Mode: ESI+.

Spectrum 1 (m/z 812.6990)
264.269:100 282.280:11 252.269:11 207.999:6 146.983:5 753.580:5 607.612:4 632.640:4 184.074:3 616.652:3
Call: Lipid: HexCer 18:1;O2/24:0 (C48H93NO8, [M+H]+). Double-bond positions are not determined. RT 1474 s.
Annotated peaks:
252.269 = C17H34N+
264.269 = C18H34N+
282.280 = C18H36NO+

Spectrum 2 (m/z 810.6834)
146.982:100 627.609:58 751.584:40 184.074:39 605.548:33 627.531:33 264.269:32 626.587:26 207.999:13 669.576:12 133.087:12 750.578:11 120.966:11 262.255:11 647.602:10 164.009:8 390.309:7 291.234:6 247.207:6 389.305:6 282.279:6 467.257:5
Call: HexCer 42:2;O2, C48H91NO8, [M+H]+; hexosylceramide by its class-specific fragments. RT 1433 s.
Annotated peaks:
247.207 = C17H27O+
264.269 = C18H34N+
282.279 = C18H36NO+
291.234 = C19H31O2+
389.305 = C25H41O3+
627.609 = C43H79O2+

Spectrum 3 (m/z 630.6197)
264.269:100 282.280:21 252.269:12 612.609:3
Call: [M+H-H2O]+ of Cer 18:1;O2/24:1, C42H81NO3 (rule-based lipid annotation). RT 1423 s.
Annotated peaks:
252.269 = C17H34N+
264.269 = C18H34N+
282.280 = C18H36NO+

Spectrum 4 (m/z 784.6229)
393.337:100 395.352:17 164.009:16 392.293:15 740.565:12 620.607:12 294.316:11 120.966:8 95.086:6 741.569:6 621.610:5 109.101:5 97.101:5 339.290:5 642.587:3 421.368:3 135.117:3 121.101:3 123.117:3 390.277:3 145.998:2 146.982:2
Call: Ion C45H87NO7P+, likely [M+H]+ of C45H86NO7P; structure open. Class: Glycerophospholipids. Confidence 0.99. RT 1455 s.
Annotated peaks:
95.086 = C7H11+
97.101 = C7H13+
109.101 = C8H13+
294.316 = C20H40N+
339.290 = C21H39O3+
392.293 = C20H43NO4P+
393.337 = C25H45O3+
395.352 = C25H47O3+

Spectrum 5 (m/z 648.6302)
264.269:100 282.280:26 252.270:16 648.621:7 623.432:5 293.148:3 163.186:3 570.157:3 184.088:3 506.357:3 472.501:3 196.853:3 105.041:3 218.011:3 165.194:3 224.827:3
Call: Lipid: Cer 18:1;O2/24:1 (C42H81NO3, [M+H]+). Double-bond positions are not determined. RT 1477 s.
Annotated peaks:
252.270 = C17H34N+
264.269 = C18H34N+
282.280 = C18H36NO+

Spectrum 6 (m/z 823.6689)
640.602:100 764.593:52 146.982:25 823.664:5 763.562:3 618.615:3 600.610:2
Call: Ion C46H93N2NaO6P+, likely [M+Na]+ of C46H93N2O6P; structure open. Class: Sphingolipids. Confidence 0.92. RT 1437 s.
Annotated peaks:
146.982 = C2H5NaO4P+
764.593 = C43H84NNaO6P+
823.664 = precursor

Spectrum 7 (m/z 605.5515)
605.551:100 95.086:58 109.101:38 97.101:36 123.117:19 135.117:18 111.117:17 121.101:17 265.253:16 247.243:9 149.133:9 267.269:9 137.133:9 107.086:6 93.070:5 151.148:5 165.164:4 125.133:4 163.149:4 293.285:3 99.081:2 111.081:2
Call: The ion is C39H73O4+. Class: Glycerolipids. Confidence 0.96. RT 1466 s.
Annotated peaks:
93.070 = C7H9+
95.086 = C7H11+
97.101 = C7H13+
99.081 = C6H11O+
107.086 = C8H11+
109.101 = C8H13+
111.081 = C7H11O+
111.117 = C8H15+
121.101 = C9H13+
123.117 = C9H15+
125.133 = C9H17+
135.117 = C10H15+
137.133 = C10H17+
149.133 = C11H17+
151.148 = C11H19+
163.149 = C12H19+
165.164 = C12H21+
247.243 = C18H31+
265.253 = C18H33O+
267.269 = C18H35O+
293.285 = C20H37O+
605.551 = precursor

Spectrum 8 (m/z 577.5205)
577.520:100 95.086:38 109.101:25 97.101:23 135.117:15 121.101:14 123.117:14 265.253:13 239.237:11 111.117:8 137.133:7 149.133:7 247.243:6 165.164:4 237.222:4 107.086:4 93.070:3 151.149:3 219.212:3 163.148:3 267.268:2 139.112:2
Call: The ion is C37H69O4+. Class: Glycerolipids. Confidence 1.00. RT 1415 s.
Annotated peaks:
93.070 = C7H9+
95.086 = C7H11+
97.101 = C7H13+
107.086 = C8H11+
109.101 = C8H13+
111.117 = C8H15+
121.101 = C9H13+
123.117 = C9H15+
135.117 = C10H15+
137.133 = C10H17+
139.112 = C9H15O+
149.133 = C11H17+
151.149 = C11H19+
163.148 = C12H19+
165.164 = C12H21+
219.212 = C16H27+
237.222 = C16H29O+
239.237 = C16H31O+
247.243 = C18H31+
265.253 = C18H33O+
267.268 = C18H35O+
577.520 = precursor

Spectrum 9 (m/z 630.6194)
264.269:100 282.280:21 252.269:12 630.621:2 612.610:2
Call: Lipid: Cer 18:1;O2/24:1 (C42H81NO3, [M+H-H2O]+). Double-bond positions are not determined. RT 1476 s.
Annotated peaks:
252.269 = C17H34N+
264.269 = C18H34N+
282.280 = C18H36NO+
630.621 = precursor

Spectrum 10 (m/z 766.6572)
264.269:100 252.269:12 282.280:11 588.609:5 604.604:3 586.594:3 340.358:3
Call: The ion is C46H88NO7+. Class: Sphingolipids. Confidence 1.00. RT 1422 s.
Annotated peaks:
252.269 = C17H34N+
264.269 = C18H34N+
282.280 = C18H36NO+
588.609 = C40H78NO+

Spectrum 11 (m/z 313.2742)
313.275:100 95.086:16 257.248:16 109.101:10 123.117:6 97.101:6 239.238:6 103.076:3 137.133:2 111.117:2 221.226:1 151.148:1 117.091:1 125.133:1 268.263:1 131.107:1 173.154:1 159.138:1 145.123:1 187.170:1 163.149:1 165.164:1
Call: The ion is C19H37O3+. Class: Glycerolipids. Confidence 1.00. RT 1516 s.
Annotated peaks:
95.086 = C7H11+
97.101 = C7H13+
103.076 = C5H11O2+
109.101 = C8H13+
111.117 = C8H15+
117.091 = C6H13O2+
123.117 = C9H15+
125.133 = C9H17+
131.107 = C7H15O2+
137.133 = C10H17+
151.148 = C11H19+
221.226 = C16H29+
239.238 = C16H31O+
257.248 = C16H33O2+
313.275 = precursor

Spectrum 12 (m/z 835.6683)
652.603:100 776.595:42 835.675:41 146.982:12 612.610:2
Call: Lipid SM 42:2;O2 (C47H93N2O6P, [M+Na]+); chains and positions are not fixed. Confidence 0.95. RT 1418 s.
Annotated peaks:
146.982 = C2H5NaO4P+
776.595 = C44H84NNaO6P+
835.675 = precursor

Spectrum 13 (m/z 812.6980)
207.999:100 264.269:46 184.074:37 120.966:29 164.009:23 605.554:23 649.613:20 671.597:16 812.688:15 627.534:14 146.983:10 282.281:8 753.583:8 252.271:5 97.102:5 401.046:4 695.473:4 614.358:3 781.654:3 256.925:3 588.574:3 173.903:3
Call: hexosylceramide; HexCer 18:1;O2/24:0; C48H93NO8; [M+H]+. Double-bond positions are not determined. RT 1483 s.
Annotated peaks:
97.102 = C7H13+
264.269 = C18H34N+
605.554 = C39H73O4+
649.613 = C42H81O4+

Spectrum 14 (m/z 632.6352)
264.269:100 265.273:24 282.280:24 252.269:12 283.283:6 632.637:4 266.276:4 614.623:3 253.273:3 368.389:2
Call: Head-group and chain ions give ceramide: Cer 18:1;O2/24:0, C42H83NO3, [M+H-H2O]+. RT 1476 s.
Annotated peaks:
252.269 = C17H34N+
264.269 = C18H34N+
282.280 = C18H36NO+
632.637 = precursor

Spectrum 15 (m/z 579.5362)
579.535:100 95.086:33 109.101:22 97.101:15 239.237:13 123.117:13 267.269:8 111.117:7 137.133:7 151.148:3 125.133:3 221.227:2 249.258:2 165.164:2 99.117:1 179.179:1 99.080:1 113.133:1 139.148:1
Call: The ion is C37H71O4+. Class: Glycerolipids. Confidence 1.00. RT 1461 s.
Annotated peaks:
95.086 = C7H11+
97.101 = C7H13+
109.101 = C8H13+
111.117 = C8H15+
123.117 = C9H15+
125.133 = C9H17+
137.133 = C10H17+
151.148 = C11H19+
165.164 = C12H21+
221.227 = C16H29+
239.237 = C16H31O+
249.258 = C18H33+
267.269 = C18H35O+
579.535 = precursor

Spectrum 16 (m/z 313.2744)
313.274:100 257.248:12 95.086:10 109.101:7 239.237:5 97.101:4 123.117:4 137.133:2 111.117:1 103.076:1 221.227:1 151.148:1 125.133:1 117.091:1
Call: The ion is C19H37O3+. Class: Glycerolipids. Possibly formed in the source. Confidence 1.00. RT 1463 s.
Annotated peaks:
95.086 = C7H11+
97.101 = C7H13+
103.076 = C5H11O2+
109.101 = C8H13+
111.117 = C8H15+
117.091 = C6H13O2+
123.117 = C9H15+
125.133 = C9H17+
137.133 = C10H17+
151.148 = C11H19+
221.227 = C16H29+
239.237 = C16H31O+
257.248 = C16H33O2+
313.274 = precursor

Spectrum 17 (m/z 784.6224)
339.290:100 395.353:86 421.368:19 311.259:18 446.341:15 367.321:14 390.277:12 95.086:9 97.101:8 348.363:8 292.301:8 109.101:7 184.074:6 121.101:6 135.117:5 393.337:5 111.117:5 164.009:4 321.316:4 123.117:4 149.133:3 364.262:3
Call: Lipid PE O-40:3 (C45H86NO7P, [M+H]+); chains and positions are not fixed. Confidence 0.99. RT 1446 s.
Annotated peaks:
95.086 = C7H11+
97.101 = C7H13+
109.101 = C8H13+
111.117 = C8H15+
121.101 = C9H13+
135.117 = C10H15+
184.074 = C5H15NO4P+
292.301 = C20H38N+
311.259 = C19H35O3+
321.316 = C22H41O+
339.290 = C21H39O3+
348.363 = C24H46N+
367.321 = C23H43O3+
390.277 = C20H41NO4P+
393.337 = C25H45O3+
395.353 = C25H47O3+
421.368 = C27H49O3+
446.341 = C24H49NO4P+

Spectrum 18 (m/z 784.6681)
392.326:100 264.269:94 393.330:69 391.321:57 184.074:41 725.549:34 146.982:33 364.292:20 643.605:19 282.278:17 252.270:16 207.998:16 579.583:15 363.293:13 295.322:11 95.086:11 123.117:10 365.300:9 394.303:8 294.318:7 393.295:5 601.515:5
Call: Lipid: HexCer 18:1;O2/22:0 (C46H89NO8, [M+H]+). Double-bond positions are not determined. RT 1420 s.
Annotated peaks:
95.086 = C7H11+
123.117 = C9H15+
252.270 = C17H34N+
264.269 = C18H34N+
363.293 = C26H37N+•
391.321 = C25H43O3+
643.605 = C43H79O3+

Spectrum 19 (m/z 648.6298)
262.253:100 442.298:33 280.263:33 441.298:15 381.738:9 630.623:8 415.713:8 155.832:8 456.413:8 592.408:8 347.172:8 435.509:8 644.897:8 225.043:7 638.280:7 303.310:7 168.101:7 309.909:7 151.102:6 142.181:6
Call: Ion C42H82NO3+, likely [M+H]+ of C42H81NO3; structure open. Confidence 1.00. RT 1488 s.
Annotated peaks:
262.253 = C18H32N+
280.263 = C18H34NO+

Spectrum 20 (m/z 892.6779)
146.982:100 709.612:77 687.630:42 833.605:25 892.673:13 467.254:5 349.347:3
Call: Ion C50H96NNaO8P+, likely [M+Na]+ of C50H96NO8P; structure open. Class: Glycerophospholipids. Confidence 0.98. RT 1460 s.
Annotated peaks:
146.982 = C2H5NaO4P+
467.254 = C23H41NaO6P+
687.630 = C45H83O4+
833.605 = C47H87NaO8P+
892.673 = precursor

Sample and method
Organism: Homo sapiens
Acquired on: LTQ Orbitrap Velos
Run details: material: cells; time: 48 h; strain: HEK293T
Study: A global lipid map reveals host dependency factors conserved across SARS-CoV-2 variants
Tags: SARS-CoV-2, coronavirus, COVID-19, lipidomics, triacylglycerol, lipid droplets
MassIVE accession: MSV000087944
